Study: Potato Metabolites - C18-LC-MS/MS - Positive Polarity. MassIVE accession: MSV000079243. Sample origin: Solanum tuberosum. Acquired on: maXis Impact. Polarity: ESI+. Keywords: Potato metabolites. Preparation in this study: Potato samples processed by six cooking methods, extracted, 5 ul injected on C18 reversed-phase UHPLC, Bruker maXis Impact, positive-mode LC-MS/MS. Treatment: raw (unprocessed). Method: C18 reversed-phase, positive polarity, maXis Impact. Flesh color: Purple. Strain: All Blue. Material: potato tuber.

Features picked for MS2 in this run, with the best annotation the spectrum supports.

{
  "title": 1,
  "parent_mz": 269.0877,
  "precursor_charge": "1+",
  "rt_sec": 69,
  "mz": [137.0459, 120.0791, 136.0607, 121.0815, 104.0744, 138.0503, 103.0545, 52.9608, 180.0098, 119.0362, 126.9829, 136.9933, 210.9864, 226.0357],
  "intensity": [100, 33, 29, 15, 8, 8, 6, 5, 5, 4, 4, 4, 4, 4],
  "annotation": ["C5H5N4O+", "", "C4H10NO4+", "", "", "", "C8H7+", "", "", "", "", "", "", ""]
}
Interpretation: Ion C10H13N4O5+, likely [M+H]+ of C10H12N4O5; structure open. Likely class: Purine nucleosides.
Chance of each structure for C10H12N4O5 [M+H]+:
  Inosine, O=c1nc[nH]c2c1ncn2C1OC(CO)C(O)C1O (0.28)
  Allopurinol riboside, OCC1OC(n2ncc3c(O)ncnc32)C(O)C1O (0.23)
  O=c1[nH]cnc2cnn(C3OC(CO)C(O)C3O)c12 (in silico) (0.03)
  not listed (0.46)

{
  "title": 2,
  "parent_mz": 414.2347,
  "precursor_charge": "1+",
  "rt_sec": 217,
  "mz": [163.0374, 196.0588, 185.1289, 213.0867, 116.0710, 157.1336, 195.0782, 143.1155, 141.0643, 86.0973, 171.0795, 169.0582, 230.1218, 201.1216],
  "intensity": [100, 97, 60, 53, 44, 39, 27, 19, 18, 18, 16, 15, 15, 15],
  "annotation": ["C7H5N3O2+•", "C7H8N4O3+•", "C9H17N2O2+", "C9H13N2O4+", "C5H10NO2+", "C8H17N2O+", "C12H9N3+•", "", "", "C5H12N+", "C12H11O+", "", "", ""]
}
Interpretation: Ion C18H32N5O6+, likely [M+H]+ of C18H31N5O6; structure open. Likely class: Polypeptides.
Chance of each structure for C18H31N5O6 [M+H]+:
  CC(C)CC(N)C(=O)NC(C)C(=O)NC(CC(N)=O)C(=O)N1CCCC1C(=O)O (in silico) (0.07)
  CCC(C)C(N)C(=O)NC(C)C(=O)NC(CC(N)=O)C(=O)N1CCCC1C(=O)O (in silico) (0.05)
  not listed (0.88)

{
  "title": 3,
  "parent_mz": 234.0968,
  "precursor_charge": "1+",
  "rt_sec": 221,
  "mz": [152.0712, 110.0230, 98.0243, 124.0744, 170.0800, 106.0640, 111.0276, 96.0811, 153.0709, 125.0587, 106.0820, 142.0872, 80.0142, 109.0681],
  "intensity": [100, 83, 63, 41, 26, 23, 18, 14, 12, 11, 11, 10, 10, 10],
  "annotation": ["C8H10NO2+ loss of CH6O4", "C5H4NO2+", "C4H4NO2+", "", "", "", "", "C6H10N+", "", "C7H9O2+", "", "", "", ""]
}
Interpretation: Composition C9H16NO6+; not identified further.
